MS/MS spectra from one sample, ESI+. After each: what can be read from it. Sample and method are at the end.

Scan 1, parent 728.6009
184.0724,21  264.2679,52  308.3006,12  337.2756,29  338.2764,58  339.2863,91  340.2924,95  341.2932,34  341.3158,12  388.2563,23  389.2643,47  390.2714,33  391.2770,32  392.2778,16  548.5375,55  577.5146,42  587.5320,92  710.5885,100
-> HexCer 18:1;O2/18:0, C42H81NO8, [M+H]+; hexosylceramide by its class-specific fragments. RT = 409 s.
Peaks: m/z 548.5375 C36H70NO2+; m/z 337.2756 C21H37O3+; m/z 264.2679 C18H34N+

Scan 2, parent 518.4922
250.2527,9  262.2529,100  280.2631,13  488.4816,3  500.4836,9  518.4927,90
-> The ion is C34H64NO2+. Estimated probability 1.00. RT = 378 s.
Peaks: m/z 518.4927 precursor; m/z 500.4836 C34H62NO+ loss of H2O; m/z 280.2631 C18H34NO+; m/z 262.2529 C18H32N+; m/z 250.2527 C17H32N+

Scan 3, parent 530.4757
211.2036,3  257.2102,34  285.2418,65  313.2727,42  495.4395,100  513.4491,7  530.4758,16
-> Lipid: DG 28:0 (C31H60O5, [M+NH4]+). RT = 403 s.
Peaks: m/z 530.4758 precursor; m/z 513.4491 C31H61O5+ loss of NH3; m/z 495.4395 C31H59O4+ loss of H2O + NH3; m/z 313.2727 C19H37O3+; m/z 285.2418 C17H33O3+; m/z 257.2102 C15H29O3+

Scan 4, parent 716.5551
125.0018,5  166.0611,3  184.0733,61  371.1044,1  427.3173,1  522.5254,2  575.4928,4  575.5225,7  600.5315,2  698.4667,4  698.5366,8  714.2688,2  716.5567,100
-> Lipid: PC O-32:2 (C40H78NO7P, [M+H]+). RT = 361 s.
Peaks: m/z 716.5567 precursor; m/z 184.0733 C5H15NO4P+

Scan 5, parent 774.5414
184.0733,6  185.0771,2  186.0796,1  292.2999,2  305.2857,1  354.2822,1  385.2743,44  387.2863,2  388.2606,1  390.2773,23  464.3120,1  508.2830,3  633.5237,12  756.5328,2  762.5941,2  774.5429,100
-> The ion is C45H77NO7P+. Likely class: Glycerophospholipids. Estimated probability 1.00. RT = 399 s.
Peaks: m/z 774.5429 precursor; m/z 756.5328 C45H75NO6P+ loss of H2O; m/z 633.5237 C43H69O3+; m/z 508.2830 C27H43NO6P+; m/z 385.2743 C25H37O3+; m/z 184.0733 C5H15NO4P+

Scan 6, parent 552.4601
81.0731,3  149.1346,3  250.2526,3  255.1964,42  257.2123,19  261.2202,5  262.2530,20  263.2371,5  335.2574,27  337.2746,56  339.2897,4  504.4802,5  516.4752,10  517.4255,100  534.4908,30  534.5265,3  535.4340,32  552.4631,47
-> DG 30:3, C33H58O5, [M+NH4]+; diacylglycerol by its class-specific fragments. RT = 358 s.
Peaks: m/z 552.4631 precursor; m/z 535.4340 C33H59O5+ loss of NH3; m/z 517.4255 C33H57O4+ loss of H2O + NH3; m/z 339.2897 C21H39O3+; m/z 337.2746 C21H37O3+; m/z 335.2574 C21H35O3+; m/z 263.2371 C18H31O+; m/z 262.2530 C18H32N+; m/z 261.2202 C18H29O+; m/z 257.2123 C15H29O3+; m/z 255.1964 C15H27O3+

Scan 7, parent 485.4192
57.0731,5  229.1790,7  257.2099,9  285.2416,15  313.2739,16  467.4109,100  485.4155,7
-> Likely formula C29H56O5 ([M+H]+, ion C29H57O5+). Likely class: Glycerolipids. Estimated probability 0.98. RT = 365 s.
Peaks: m/z 485.4155 precursor; m/z 467.4109 C29H55O4+ loss of H2O; m/z 313.2739 C19H37O3+; m/z 285.2416 C17H33O3+; m/z 257.2099 C15H29O3+; m/z 229.1790 C13H25O3+

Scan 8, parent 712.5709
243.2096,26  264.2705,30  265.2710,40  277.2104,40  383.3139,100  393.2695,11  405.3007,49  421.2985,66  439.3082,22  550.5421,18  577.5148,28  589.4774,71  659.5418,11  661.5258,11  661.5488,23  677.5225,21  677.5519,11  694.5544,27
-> Head-group and chain ions give hexosylceramide: HexCer 18:1;O2/17:1, C41H77NO8, [M+H]+. RT = 406 s.
Peaks: m/z 661.5258 C40H71NO6+•; m/z 659.5418 C38H75O8+ loss of C3H3N; m/z 439.3082 C25H43O6+; m/z 383.3139 C23H43O4+; m/z 243.2096 C18H27+

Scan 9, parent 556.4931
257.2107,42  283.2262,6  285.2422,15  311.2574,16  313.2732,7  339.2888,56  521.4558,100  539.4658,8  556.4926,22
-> diacylglycerol; DG 30:1; C33H62O5; [M+NH4]+. RT = 411 s.
Peaks: m/z 556.4926 precursor; m/z 539.4658 C33H63O5+ loss of NH3; m/z 521.4558 C33H61O4+ loss of H2O + NH3; m/z 339.2888 C21H39O3+; m/z 313.2732 C19H37O3+; m/z 311.2574 C19H35O3+; m/z 285.2422 C17H33O3+; m/z 283.2262 C17H31O3+; m/z 257.2107 C15H29O3+

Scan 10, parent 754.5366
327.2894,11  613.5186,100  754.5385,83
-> The ion is C42H77NO8P+. Likely class: Glycerophospholipids. Estimated probability 1.00. RT = 401 s.
Peaks: m/z 754.5385 precursor; m/z 613.5186 C40H69O4+; m/z 327.2894 C20H39O3+

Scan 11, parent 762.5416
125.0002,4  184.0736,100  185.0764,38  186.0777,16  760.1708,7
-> Lipid: PC O-36:7 (C44H76NO7P, [M+H]+). RT = 399 s.
Peaks: m/z 184.0736 C5H15NO4P+; m/z 125.0002 C2H6O4P+

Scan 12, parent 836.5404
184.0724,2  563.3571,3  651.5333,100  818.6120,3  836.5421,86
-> PS 40:6, C46H78NO10P, [M+H]+; phosphatidylserine by its class-specific fragments. RT = 362 s

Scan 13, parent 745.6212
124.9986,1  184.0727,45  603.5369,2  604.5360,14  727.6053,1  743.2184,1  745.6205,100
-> Fragments are those of a sphingomyelin. Mass fits SM 37:1;O2, C42H85N2O6P, as [M+H]+. RT = 409 s.
Peaks: m/z 745.6205 precursor; m/z 184.0727 C5H15NO4P+

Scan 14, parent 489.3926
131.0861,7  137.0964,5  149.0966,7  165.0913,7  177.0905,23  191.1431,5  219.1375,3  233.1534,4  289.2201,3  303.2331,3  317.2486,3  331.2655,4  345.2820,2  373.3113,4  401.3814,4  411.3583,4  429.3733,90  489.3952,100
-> The ion is C31H53O4+. Estimated probability 0.98. RT = 343 s.
Peaks: m/z 489.3952 precursor; m/z 429.3733 C29H49O2+ loss of C2H4O2; m/z 373.3113 C25H41O2+; m/z 331.2655 C22H35O2+; m/z 233.1534 C15H21O2+; m/z 191.1431 C13H19O+; m/z 177.0905 C11H13O2+; m/z 165.0913 C10H13O2+; m/z 149.0966 C10H13O+; m/z 137.0964 C9H13O+; m/z 131.0861 C10H11+

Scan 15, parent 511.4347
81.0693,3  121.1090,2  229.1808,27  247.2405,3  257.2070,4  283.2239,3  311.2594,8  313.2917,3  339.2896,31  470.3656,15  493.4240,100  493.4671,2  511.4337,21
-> Likely formula C31H58O5 ([M+H]+, ion C31H59O5+). Likely class: Glycerolipids. Estimated probability 0.98. RT = 375 s.
Peaks: m/z 511.4337 precursor; m/z 493.4240 C31H57O4+ loss of H2O; m/z 339.2896 C21H39O3+; m/z 311.2594 C19H35O3+; m/z 229.1808 C13H25O3+

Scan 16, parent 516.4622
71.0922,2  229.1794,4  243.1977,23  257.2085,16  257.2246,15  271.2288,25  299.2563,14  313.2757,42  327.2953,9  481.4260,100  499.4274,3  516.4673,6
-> The ion is C30H62NO5+. Likely class: Glycerolipids. Estimated probability 1.00. RT = 386 s.
Peaks: m/z 516.4673 precursor; m/z 481.4260 C30H57O4+ loss of H2O + NH3; m/z 313.2757 C19H37O3+; m/z 271.2288 C19H29N+•; m/z 243.1977 C17H25N+•

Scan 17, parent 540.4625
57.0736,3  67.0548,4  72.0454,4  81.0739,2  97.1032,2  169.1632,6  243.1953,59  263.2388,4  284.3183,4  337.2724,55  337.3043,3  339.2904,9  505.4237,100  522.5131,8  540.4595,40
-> Level 3: DG 11:0_18:2 | C32H58O5 | [M+NH4]+. RT = 365 s.
Peaks: m/z 540.4595 precursor; m/z 505.4237 C32H57O4+ loss of H2O + NH3; m/z 339.2904 C21H39O3+; m/z 337.2724 C21H37O3+; m/z 263.2388 C18H31O+; m/z 243.1953 C14H27O3+

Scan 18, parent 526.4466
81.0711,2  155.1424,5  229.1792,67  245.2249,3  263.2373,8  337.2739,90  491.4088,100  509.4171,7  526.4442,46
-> Level 3: DG 10:0_18:2 | C31H56O5 | [M+NH4]+. Chain lengths come from the fragments; sn-positions and double-bond positions are open. RT = 340 s.
Peaks: m/z 526.4442 precursor; m/z 509.4171 C31H57O5+ loss of NH3; m/z 491.4088 C31H55O4+ loss of H2O + NH3; m/z 337.2739 C21H37O3+; m/z 263.2373 C18H31O+; m/z 229.1792 C13H25O3+; m/z 155.1424 C10H19O+

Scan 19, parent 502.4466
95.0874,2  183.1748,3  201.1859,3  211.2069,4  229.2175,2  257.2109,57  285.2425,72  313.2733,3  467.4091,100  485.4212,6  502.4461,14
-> Lipid: DG 12:0_14:0 (C29H56O5, [M+NH4]+). RT = 363 s.
Peaks: m/z 502.4461 precursor; m/z 485.4212 C29H57O5+ loss of NH3; m/z 467.4091 C29H55O4+ loss of H2O + NH3; m/z 285.2425 C17H33O3+; m/z 257.2109 C15H29O3+; m/z 211.2069 C14H27O+

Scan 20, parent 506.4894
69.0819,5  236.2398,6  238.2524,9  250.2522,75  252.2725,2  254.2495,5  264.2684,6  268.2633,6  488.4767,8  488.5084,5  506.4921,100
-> Likely formula C33H65NO3 ([M+H-H2O]+, ion C33H64NO2+). Likely class: Sphingolipids. Estimated probability 0.98. RT = 393 s.
Peaks: m/z 506.4921 precursor; m/z 268.2633 C17H34NO+; m/z 264.2684 C18H34N+; m/z 254.2495 C16H32NO+; m/z 250.2522 C17H32N+; m/z 238.2524 C16H32N+

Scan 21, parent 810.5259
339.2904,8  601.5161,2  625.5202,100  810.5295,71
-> The ion is C44H77NO10P+. Likely class: Glycerophospholipids. Estimated probability 0.97. RT = 344 s.
Peaks: m/z 810.5295 precursor; m/z 339.2904 C21H39O3+

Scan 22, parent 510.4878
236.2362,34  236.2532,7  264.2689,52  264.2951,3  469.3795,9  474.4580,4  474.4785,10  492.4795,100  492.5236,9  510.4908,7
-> Likely formula C32H63NO3 ([M+H]+, ion C32H64NO3+). Likely class: Sphingolipids. Estimated probability 0.96. RT = 373 s.
Peaks: m/z 510.4908 precursor; m/z 492.4795 C32H62NO2+ loss of H2O; m/z 264.2689 C18H34N+; m/z 236.2362 C16H30N+

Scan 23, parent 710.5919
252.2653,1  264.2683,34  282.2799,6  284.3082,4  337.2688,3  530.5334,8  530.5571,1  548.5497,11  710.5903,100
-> Likely formula C42H81NO8 ([M+H-H2O]+, ion C42H80NO7+). Estimated probability 0.91. RT = 408 s.
Peaks: m/z 710.5903 precursor; m/z 282.2799 C18H36NO+; m/z 264.2683 C18H34N+

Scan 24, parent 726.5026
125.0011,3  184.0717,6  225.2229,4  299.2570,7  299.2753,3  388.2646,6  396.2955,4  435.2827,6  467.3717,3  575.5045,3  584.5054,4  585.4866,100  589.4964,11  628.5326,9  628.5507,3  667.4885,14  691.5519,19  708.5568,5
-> The ion is C40H73NO8P+. Likely class: Glycerophospholipids. Estimated probability 0.97. RT = 363 s.
Peaks: m/z 628.5326 C40H70NO4+ loss of H3PO4; m/z 589.4964 C34H70O5P+; m/z 585.4866 C38H65O4+; m/z 584.5054 C38H66NO3+; m/z 388.2646 C27H34NO+; m/z 299.2570 C18H35O3+

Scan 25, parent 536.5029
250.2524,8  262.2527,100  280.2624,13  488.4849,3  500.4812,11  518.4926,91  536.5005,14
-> Likely formula C34H65NO3 ([M+H]+, ion C34H66NO3+). Likely class: Sphingolipids. Estimated probability 1.00. RT = 378 s.
Peaks: m/z 536.5005 precursor; m/z 518.4926 C34H64NO2+ loss of H2O; m/z 500.4812 C34H62NO+ loss of 2 H2O; m/z 280.2624 C18H34NO+; m/z 262.2527 C18H32N+; m/z 250.2524 C17H32N+

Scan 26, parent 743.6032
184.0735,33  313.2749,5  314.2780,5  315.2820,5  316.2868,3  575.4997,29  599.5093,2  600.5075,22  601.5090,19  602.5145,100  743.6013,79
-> Likely formula C42H83N2O6P ([M+H]+, ion C42H84N2O6P+). Estimated probability 0.93. RT = 381 s.
Peaks: m/z 743.6013 precursor; m/z 184.0735 C5H15NO4P+

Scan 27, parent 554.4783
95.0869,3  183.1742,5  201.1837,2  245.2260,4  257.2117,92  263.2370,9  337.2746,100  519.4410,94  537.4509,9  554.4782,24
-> DG 12:0_18:2, C33H60O5, [M+NH4]+; diacylglycerol by its class-specific fragments. Chain lengths come from the fragments; sn-positions and double-bond positions are open. RT = 383 s.
Peaks: m/z 554.4782 precursor; m/z 537.4509 C33H61O5+ loss of NH3; m/z 519.4410 C33H59O4+ loss of H2O + NH3; m/z 337.2746 C21H37O3+; m/z 263.2370 C18H31O+; m/z 257.2117 C15H29O3+; m/z 245.2260 C18H29+; m/z 183.1742 C12H23O+

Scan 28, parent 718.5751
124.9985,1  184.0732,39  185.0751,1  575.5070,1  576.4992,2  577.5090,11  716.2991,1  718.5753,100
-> Lipid: PC O-32:1 (C40H80NO7P, [M+H]+). RT = 388 s.
Peaks: m/z 718.5753 precursor; m/z 184.0732 C5H15NO4P+

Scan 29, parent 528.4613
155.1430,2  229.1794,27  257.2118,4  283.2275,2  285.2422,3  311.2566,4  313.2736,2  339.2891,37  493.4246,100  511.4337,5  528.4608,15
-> [M+NH4]+ of DG 10:0_18:1, C31H58O5 (rule-based lipid annotation). RT = 376 s.
Peaks: m/z 528.4608 precursor; m/z 511.4337 C31H59O5+ loss of NH3; m/z 493.4246 C31H57O4+ loss of H2O + NH3; m/z 339.2891 C21H39O3+; m/z 257.2118 C15H29O3+; m/z 229.1794 C13H25O3+

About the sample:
Organism listed for the study: Homo sapiens/Rattus norvegicus
Study design: Plasma from obese breast cancer survivors in a clinical weight loss study (low carbohydrate or low fat diet) was profiled by LC-MS, alongside rat plasma and mammary fat pad tissue from a parallel weight loss model.
Run details: method: QTOF positive mode
Dataset: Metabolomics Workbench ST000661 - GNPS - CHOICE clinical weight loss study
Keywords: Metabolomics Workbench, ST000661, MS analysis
